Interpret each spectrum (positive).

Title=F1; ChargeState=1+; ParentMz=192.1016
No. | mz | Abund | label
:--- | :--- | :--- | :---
1 | 81.0701 | 90 | C6H9+
2 | 116.8944 | 63 | 
3 | 119.0689 | 45 | 
4 | 127.0895 | 74 | 
5 | 134.0589 | 55 | C8H8NO+ loss of C3H6O
6 | 134.9674 | 87 | 
7 | 142.0704 | 66 | 
8 | 146.0585 | 613 | C9H8NO+ loss of C2H6O
9 | 147.0605 | 53 | 
10 | 150.0849 | 42 | 
11 | 163.1484 | 48 | 
12 | 168.9800 | 111 | 
13 | 174.0908 | 103 | C11H12NO+ loss of H2O
14 | 188.9643 | 58 | 
15 | 192.1015 | 999 | C11H14NO2+ precursor
$$$$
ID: The ion is C11H14NO2+. Estimated probability 0.98. Observed at 155 s.

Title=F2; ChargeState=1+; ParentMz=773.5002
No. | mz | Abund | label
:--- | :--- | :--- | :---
1 | 173.0959 | 31 | 
2 | 177.1204 | 50 | 
3 | 187.1114 | 35 | 
4 | 253.1600 | 32 | 
5 | 305.2280 | 41 | 
6 | 323.2389 | 235 | 
7 | 324.2474 | 33 | 
8 | 333.2165 | 40 | 
9 | 341.2424 | 30 | 
10 | 351.2340 | 106 | C17H35O7+
11 | 352.2354 | 44 | 
12 | 369.2395 | 740 | C24H33O3+
13 | 370.2460 | 90 | 
14 | 387.1884 | 32 | 
15 | 387.2528 | 999 | C24H35O4+
16 | 388.2573 | 313 | 
17 | 389.2562 | 50 | 
18 | 390.2383 | 31 | 
$$$$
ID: The ion is C48H69O8+. Estimated probability 0.93. Observed at 290 s.

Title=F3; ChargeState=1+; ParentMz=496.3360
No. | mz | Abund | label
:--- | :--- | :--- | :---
1 | 86.0945 | 43 | 
2 | 104.1059 | 201 | C5H14NO+
3 | 105.1060 | 14 | 
4 | 124.9998 | 66 | C2H6O4P+
5 | 155.0116 | 15 | 
6 | 166.0676 | 22 | 
7 | 184.0729 | 587 | C5H15NO4P+
8 | 185.0755 | 19 | 
9 | 199.0328 | 13 | 
10 | 199.1270 | 18 | 
11 | 229.0570 | 14 | 
12 | 258.1078 | 39 | C8H21NO6P+
13 | 313.2748 | 28 | 
14 | 419.2456 | 18 | 
15 | 478.3311 | 43 | 
16 | 479.3398 | 16 | 
17 | 493.3132 | 16 | 
18 | 496.3395 | 999 | C24H51NO7P+ precursor
$$$$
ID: Level 3: C24H50NO7P | [M+H]+ | LPC 16:0 or isomer. The spectrum gives chain length, not branching or attachment site. Compound class: lysophosphatidylcholine. Observed at 353 s.

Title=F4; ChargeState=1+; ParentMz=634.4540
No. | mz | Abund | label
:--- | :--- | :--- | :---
1 | 87.0440 | 74 | C4H7O2+
2 | 89.0596 | 268 | C4H9O2+
3 | 121.0642 | 151 | C8H9O+
4 | 133.0854 | 328 | C6H13O3+
5 | 147.0777 | 86 | 
6 | 147.1167 | 73 | C11H15+
7 | 165.0968 | 68 | 
8 | 177.1143 | 116 | C11H15NO+•
9 | 247.2052 | 268 | C17H27O+
10 | 291.2341 | 235 | 
11 | 517.3033 | 70 | 
12 | 577.3360 | 79 | 
13 | 579.3145 | 99 | 
14 | 617.4264 | 357 | C33H61O10+ loss of NH3
15 | 618.4260 | 95 | 
16 | 631.4429 | 128 | 
17 | 632.4436 | 77 | 
18 | 634.4500 | 999 | 
$$$$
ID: The ion is C33H64NO10+. Estimated probability 0.92. Observed at 387 s.

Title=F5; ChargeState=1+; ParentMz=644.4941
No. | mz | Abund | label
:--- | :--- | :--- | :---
1 | 85.0987 | 42 | 
2 | 87.0445 | 20 | C4H7O2+
3 | 89.0581 | 154 | 
4 | 90.0617 | 26 | 
5 | 133.0862 | 224 | C6H13O3+
6 | 177.1114 | 113 | C8H17O4+
7 | 221.1381 | 25 | C10H21O5+
8 | 257.2484 | 39 | 
9 | 265.1631 | 20 | C12H25O6+
10 | 301.2766 | 43 | C21H35N+•
11 | 343.2542 | 21 | 
12 | 377.2460 | 25 | 
13 | 627.4628 | 209 | C32H67O11+ loss of NH3
14 | 628.4718 | 71 | 
15 | 641.3504 | 43 | 
16 | 641.9492 | 22 | 
17 | 642.3962 | 22 | 
18 | 644.4951 | 999 | C32H70NO11+ precursor
$$$$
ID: Likely formula C32H66O11 ([M+NH4]+, ion C32H70NO11+). Class: Organooxygen compounds. Estimated probability 0.94. Observed at 396 s.
Ranked candidates for C32H66O11 [M+NH4]+: CCCCCCCCCCCCOCCOCCOCCOCCOCCOCCOCCOCCOCCOCCO 51% | something else 49%

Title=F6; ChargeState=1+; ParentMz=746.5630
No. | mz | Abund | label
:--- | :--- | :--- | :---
1 | 85.1004 | 44 | C6H13+
2 | 87.0434 | 32 | C4H7O2+
3 | 89.0593 | 284 | C4H9O2+
4 | 107.0858 | 21 | C8H11+
5 | 117.0910 | 27 | C6H13O2+
6 | 131.0694 | 33 | C6H11O3+
7 | 133.0851 | 269 | C6H13O3+
8 | 134.0907 | 32 | 
9 | 135.1139 | 22 | 
10 | 177.1113 | 123 | C8H17O4+
11 | 187.1512 | 28 | 
12 | 221.1360 | 22 | C10H21O5+
13 | 227.2383 | 22 | 
14 | 311.2733 | 22 | C23H35+
15 | 729.5384 | 96 | 
16 | 730.5369 | 86 | 
17 | 743.4512 | 53 | 
18 | 746.5632 | 999 | C37H80NO13+ precursor
$$$$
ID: Likely formula C37H76O13 ([M+NH4]+, ion C37H80NO13+). Class: Organooxygen compounds. Estimated probability 0.92. Observed at 414 s.
Ranked candidates for C37H76O13 [M+NH4]+: CCCCCCCCCCCCCOCCOCCOCCOCCOCCOCCOCCOCCOCCOCCOCCOCCO 34% | CC(C)CCCCCCCCCCOCCOCCOCCOCCOCCOCCOCCOCCOCCOCCOCCOCCO 6% | something else 60%

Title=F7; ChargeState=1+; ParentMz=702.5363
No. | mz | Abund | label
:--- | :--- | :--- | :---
1 | 85.1002 | 38 | C6H13+
2 | 89.0593 | 192 | C4H9O2+
3 | 113.1309 | 23 | 
4 | 117.0704 | 22 | 
5 | 117.0897 | 36 | C6H13O2+
6 | 127.1478 | 22 | C9H19+
7 | 133.0849 | 166 | C6H13O3+
8 | 161.0994 | 14 | 
9 | 175.0922 | 18 | 
10 | 177.1132 | 75 | C11H15NO+•
11 | 183.2098 | 42 | C13H27+
12 | 315.2866 | 17 | C19H39O3+
13 | 327.2026 | 22 | C17H29NO5+•
14 | 503.3001 | 17 | 
15 | 685.5109 | 177 | 
16 | 686.5043 | 46 | C34H72NO12+ loss of CH4
17 | 699.4036 | 17 | 
18 | 702.5350 | 999 | C35H76NO12+ precursor
$$$$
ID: The ion is C35H76NO12+. Class: Organooxygen compounds. Estimated probability 0.98. Observed at 415 s.

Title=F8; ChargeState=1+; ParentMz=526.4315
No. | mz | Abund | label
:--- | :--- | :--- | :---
1 | 85.1001 | 79 | C6H13+
2 | 89.0584 | 309 | 
3 | 99.1147 | 49 | 
4 | 117.0903 | 32 | 
5 | 133.0855 | 203 | 
6 | 177.1120 | 130 | 
7 | 221.1388 | 44 | 
8 | 271.2607 | 93 | C17H35O2+
9 | 315.2898 | 46 | 
10 | 327.2039 | 219 | 
11 | 328.2029 | 44 | 
12 | 409.2201 | 41 | 
13 | 421.3561 | 33 | 
14 | 509.4024 | 999 | C27H57O8+ loss of NH3
15 | 510.4026 | 287 | 
16 | 511.4016 | 50 | 
17 | 524.3467 | 36 | 
18 | 526.4323 | 855 | C27H60NO8+ precursor
$$$$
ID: Likely formula C27H56O8 ([M+NH4]+, ion C27H60NO8+). Class: Organooxygen compounds. Estimated probability 0.90. Observed at 420 s.
Ranked candidates for C27H56O8 [M+NH4]+: CCCCCCCCCCCCCOCCOCCOCCOCCOCCOCCOCCO 23% | CC(C)CCCCCCCCCCOCCOCCOCCOCCOCCOCCOCCO 16% | something else 61%

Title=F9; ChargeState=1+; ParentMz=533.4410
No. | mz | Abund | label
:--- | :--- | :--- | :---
1 | 83.0841 | 33 | 
2 | 133.0853 | 26 | 
3 | 160.1123 | 27 | 
4 | 161.1297 | 40 | 
5 | 175.1340 | 47 | 
6 | 193.1618 | 29 | 
7 | 211.1459 | 35 | 
8 | 233.1716 | 47 | 
9 | 277.2889 | 28 | 
10 | 282.2770 | 120 | 
11 | 299.3017 | 60 | 
12 | 307.1075 | 33 | 
13 | 339.3257 | 999 | C22H43O2+
14 | 340.3300 | 387 | 
15 | 341.3239 | 62 | 
16 | 363.1743 | 40 | 
17 | 515.3353 | 26 | 
18 | 531.3730 | 48 | 
$$$$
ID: Likely formula C30H60O7 ([M+H]+, ion C30H61O7+). Estimated probability 0.92. Observed at 524 s.
Ranked candidates for C30H60O7 [M+H]+: CCCCCCCCCCCCCCCCCCCC(=O)OCCOCCOCCOCCOCCO (in silico) 15% | something else 85%

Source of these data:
Organism or sample type: Homo sapiens
Instrument: maXis impact HD
Extract: 90% ethanol-water
Material: stool (fecal swab)
Method: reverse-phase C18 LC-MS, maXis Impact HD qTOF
Title: American Gut Phase 1 - Metabolomics
Keywords: human, stool, fecal, metabolome
